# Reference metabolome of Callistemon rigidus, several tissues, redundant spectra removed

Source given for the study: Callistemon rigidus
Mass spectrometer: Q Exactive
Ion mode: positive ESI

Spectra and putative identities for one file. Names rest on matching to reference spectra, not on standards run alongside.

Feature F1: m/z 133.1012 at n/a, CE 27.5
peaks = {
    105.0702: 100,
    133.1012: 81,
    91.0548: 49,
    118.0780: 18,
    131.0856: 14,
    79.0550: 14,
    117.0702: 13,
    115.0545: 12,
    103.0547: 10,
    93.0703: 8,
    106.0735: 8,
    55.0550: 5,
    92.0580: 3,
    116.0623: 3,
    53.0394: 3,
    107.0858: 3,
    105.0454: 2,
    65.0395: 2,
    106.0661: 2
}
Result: Ion formula C10H13+; adduct and structure open.

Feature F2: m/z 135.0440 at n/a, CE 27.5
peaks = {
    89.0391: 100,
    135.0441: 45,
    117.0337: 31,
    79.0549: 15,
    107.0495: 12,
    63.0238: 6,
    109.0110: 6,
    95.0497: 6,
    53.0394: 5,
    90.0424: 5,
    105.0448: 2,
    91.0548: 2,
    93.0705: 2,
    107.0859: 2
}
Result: Peaks explained: 117.0337 C8H5O+, 107.0495 C7H7O+, 89.0391 C7H5+, 79.0549 C6H7+, 63.0238 C5H3+, 53.0394 C4H5+. Ion formula C8H7O2+; adduct and structure open.

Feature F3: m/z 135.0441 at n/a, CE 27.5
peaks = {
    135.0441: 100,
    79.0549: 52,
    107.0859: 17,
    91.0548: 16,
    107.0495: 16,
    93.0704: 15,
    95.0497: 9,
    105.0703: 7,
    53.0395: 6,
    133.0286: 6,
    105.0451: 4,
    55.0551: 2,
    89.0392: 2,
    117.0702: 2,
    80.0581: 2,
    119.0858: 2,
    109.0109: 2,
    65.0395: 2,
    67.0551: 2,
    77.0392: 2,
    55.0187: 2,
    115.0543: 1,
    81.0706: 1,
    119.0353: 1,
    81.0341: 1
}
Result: Fragment formulas: 107.0495 C7H7O+, 91.0548 C7H7+, 89.0392 C7H5+, 79.0549 C6H7+, 53.0395 C4H5+. Ion formula C8H7O2+; adduct and structure open.

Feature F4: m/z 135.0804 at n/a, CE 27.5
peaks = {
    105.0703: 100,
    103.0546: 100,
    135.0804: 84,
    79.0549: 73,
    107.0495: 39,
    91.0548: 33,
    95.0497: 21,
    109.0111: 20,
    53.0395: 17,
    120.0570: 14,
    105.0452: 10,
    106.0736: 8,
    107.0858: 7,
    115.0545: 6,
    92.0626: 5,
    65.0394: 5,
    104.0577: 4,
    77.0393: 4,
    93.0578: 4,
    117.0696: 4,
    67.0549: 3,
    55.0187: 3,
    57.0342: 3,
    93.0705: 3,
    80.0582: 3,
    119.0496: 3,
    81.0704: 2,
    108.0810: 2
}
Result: Ion formula C9H11O+; adduct and structure open.

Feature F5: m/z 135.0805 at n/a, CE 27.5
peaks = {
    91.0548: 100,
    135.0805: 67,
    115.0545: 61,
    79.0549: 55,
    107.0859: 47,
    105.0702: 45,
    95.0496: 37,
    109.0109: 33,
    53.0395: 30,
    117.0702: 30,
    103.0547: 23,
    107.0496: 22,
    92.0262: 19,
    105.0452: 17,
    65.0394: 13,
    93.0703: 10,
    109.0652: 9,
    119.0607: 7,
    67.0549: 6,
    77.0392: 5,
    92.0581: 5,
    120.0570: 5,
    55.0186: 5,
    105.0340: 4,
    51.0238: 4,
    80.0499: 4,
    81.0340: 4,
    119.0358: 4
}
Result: Ion formula C9H11O+; adduct and structure open.

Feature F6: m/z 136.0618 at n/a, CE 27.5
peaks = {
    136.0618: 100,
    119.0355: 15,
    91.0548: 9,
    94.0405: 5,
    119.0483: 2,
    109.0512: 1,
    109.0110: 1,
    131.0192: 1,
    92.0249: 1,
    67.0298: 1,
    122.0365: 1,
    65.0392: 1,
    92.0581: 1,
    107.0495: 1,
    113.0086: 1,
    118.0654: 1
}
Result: Ion formula C5H6N5+; adduct and structure open.

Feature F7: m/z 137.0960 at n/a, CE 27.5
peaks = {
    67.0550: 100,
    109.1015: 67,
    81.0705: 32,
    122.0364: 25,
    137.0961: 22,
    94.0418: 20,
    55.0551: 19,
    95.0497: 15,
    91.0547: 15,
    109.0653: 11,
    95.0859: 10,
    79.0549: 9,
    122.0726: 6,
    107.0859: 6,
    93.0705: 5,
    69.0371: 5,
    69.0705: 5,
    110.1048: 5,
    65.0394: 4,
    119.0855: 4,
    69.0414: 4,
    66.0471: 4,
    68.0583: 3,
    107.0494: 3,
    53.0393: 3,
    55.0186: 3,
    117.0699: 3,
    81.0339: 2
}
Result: Assigned ions: 109.1015 C8H13+, 81.0705 C6H9+, 67.0550 C5H7+, 55.0551 C4H7+. C9H13O+; most likely C9H12O as [M+H]+. No structure assigned.
Chance of each structure for C9H12O [M+H]+: 0.40 Mesitol, Cc1cc(C)c(O)c(C)c1; 0.20 2,4,4-trimethylcyclohexa-2,5-dien-1-one, CC1=CC(C)(C)C=CC1=O; 0.06 2,3,6-Trimethylphenol, Cc1ccc(C)c(O)c1C; 0.05 3,4,5-trimethylphenol, Cc1cc(O)cc(C)c1C; 0.04 2,3,5-trimethylphenol, Cc1cc(C)c(C)c(O)c1; 0.25 other

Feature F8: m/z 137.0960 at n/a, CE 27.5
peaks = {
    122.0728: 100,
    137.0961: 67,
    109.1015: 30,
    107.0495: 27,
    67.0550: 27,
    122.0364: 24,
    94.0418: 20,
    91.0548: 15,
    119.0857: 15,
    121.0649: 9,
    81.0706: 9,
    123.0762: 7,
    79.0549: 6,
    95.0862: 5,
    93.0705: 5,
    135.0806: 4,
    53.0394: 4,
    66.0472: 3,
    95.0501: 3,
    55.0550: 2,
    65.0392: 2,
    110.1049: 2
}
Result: Ion formula C9H13O+; adduct and structure open.

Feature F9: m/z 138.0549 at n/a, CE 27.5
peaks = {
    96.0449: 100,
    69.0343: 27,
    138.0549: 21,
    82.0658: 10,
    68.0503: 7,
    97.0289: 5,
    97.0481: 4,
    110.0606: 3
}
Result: Ion formula C7H8NO2+; adduct and structure open.

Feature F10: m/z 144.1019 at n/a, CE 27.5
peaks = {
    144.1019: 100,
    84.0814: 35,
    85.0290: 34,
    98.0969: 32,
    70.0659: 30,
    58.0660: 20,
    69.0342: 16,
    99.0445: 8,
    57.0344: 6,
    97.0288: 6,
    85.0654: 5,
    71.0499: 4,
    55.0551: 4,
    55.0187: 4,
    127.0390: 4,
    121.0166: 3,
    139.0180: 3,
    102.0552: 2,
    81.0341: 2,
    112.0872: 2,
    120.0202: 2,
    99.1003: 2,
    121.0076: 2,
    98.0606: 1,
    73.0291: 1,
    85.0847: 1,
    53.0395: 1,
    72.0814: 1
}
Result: Ion formula C7H14NO2+; adduct and structure open.

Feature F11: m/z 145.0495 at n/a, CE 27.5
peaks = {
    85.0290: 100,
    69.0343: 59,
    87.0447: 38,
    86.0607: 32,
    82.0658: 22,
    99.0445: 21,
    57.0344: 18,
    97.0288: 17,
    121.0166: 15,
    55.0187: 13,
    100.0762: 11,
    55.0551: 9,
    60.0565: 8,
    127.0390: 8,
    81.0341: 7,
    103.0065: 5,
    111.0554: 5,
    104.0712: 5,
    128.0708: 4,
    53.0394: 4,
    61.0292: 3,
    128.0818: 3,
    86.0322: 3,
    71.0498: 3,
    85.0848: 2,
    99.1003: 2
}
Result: Fragments: 87.0447 C4H7O2+, 85.0290 C4H5O2+, 69.0343 C4H5O+. Ion formula C6H9O4+; adduct and structure open.

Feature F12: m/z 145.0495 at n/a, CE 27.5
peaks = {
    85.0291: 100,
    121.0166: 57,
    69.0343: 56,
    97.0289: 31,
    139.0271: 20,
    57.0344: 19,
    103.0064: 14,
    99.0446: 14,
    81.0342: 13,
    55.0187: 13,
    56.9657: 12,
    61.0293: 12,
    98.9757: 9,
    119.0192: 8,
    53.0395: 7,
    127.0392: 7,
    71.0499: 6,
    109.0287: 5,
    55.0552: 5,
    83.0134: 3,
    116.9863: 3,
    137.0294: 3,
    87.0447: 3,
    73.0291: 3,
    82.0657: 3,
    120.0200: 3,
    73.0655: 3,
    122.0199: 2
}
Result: Peaks explained: 97.0289 C5H5O2+, 85.0291 C4H5O2+, 69.0343 C4H5O+. Ion formula C6H9O4+; adduct and structure open.

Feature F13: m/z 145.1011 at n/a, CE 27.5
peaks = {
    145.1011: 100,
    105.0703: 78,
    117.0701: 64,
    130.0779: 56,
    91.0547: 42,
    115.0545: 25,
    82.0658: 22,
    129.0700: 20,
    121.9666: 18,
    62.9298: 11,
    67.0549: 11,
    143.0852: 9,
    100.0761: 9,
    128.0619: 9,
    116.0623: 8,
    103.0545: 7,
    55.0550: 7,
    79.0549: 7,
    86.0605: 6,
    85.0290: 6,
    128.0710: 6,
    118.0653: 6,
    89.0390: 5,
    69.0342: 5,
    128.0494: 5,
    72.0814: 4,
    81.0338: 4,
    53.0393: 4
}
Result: Main product ions: 117.0701 C9H9+, 115.0545 C9H7+, 105.0703 C8H9+, 91.0547 C7H7+. Ion formula C11H13+; adduct and structure open.

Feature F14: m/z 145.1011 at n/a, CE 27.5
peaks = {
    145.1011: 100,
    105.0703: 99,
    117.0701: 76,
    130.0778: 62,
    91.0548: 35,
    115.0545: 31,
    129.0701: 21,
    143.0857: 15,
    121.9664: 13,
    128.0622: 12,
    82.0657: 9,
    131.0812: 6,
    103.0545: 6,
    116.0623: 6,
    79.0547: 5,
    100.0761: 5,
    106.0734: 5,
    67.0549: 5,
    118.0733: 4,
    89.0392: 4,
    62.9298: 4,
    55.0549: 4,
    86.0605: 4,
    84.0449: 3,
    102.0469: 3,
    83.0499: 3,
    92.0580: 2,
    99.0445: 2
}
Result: Peaks explained: 117.0701 C9H9+, 105.0703 C8H9+, 91.0548 C7H7+. Ion formula C11H13+; adduct and structure open.

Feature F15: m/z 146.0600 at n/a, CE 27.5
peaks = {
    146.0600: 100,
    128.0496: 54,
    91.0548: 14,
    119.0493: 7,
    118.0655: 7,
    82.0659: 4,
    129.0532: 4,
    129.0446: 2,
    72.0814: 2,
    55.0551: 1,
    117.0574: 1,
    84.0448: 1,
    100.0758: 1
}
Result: Ion formula C9H8NO+; adduct and structure open.

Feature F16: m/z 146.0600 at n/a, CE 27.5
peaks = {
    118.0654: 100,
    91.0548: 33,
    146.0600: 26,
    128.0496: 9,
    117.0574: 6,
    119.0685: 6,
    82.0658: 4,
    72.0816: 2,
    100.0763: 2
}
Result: Assigned ions: 128.0496 C9H6N+, 118.0654 C8H8N+, 91.0548 C7H7+. Ion formula C9H8NO+; adduct and structure open.

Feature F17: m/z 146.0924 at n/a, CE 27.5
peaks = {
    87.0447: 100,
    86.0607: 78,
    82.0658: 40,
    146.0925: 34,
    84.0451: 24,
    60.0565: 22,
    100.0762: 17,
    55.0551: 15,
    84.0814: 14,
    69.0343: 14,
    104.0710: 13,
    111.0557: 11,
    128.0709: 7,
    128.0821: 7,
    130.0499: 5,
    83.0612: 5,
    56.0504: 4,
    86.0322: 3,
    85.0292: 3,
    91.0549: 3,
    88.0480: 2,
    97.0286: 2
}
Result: Fragment formulas: 104.0710 C4H10NO2+, 87.0447 C4H7O2+, 86.0607 C4H8NO+, 69.0343 C4H5O+. [M+H]+ of C5H11N3O2. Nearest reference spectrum 4-guanidinobutanoic acid, N=C(N)NCCCC(=O)O; the fit is partial, so an isomer is as likely.

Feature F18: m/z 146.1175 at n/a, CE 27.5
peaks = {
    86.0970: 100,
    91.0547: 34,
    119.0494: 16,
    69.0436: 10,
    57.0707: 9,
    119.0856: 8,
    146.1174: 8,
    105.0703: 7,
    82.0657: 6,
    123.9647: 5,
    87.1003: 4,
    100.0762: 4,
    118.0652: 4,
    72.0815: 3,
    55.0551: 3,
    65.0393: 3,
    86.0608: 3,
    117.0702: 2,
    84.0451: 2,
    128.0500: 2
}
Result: Ion formula C7H16NO2+; adduct and structure open.

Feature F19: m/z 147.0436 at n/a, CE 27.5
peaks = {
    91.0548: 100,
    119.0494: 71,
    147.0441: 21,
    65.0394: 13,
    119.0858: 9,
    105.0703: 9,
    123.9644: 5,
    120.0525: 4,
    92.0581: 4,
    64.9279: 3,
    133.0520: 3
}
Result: Fragment formulas: 119.0494 C8H7O+, 91.0548 C7H7+. Ion formula C9H7O2+; adduct and structure open.

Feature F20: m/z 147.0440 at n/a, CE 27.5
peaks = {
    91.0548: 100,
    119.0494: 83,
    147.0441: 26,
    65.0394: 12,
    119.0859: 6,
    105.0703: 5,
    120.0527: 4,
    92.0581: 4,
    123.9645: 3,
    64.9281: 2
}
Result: Fragments: 119.0494 C8H7O+, 91.0548 C7H7+, 65.0394 C5H5+. Ion formula C9H7O2+; adduct and structure open.

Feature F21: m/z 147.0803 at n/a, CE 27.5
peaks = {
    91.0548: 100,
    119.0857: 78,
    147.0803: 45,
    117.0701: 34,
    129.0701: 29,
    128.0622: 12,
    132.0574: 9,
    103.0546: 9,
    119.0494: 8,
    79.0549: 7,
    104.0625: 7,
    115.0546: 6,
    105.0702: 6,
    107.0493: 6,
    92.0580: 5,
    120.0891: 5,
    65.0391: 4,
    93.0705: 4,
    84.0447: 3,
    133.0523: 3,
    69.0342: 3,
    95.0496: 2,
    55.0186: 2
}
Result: Fragments: 129.0701 C10H9+, 119.0857 C9H11+, 117.0701 C9H9+, 91.0548 C7H7+. Ion formula C10H11O+; adduct and structure open.

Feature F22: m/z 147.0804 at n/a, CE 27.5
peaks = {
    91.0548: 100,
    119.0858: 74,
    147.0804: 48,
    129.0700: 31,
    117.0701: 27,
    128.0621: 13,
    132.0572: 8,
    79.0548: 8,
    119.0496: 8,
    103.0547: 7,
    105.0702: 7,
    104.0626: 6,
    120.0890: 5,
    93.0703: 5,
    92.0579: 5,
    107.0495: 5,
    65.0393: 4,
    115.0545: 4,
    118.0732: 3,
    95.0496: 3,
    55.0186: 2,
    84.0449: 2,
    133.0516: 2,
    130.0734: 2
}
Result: Assigned ions: 129.0700 C10H9+, 119.0858 C9H11+, 91.0548 C7H7+. Ion formula C10H11O+; adduct and structure open.
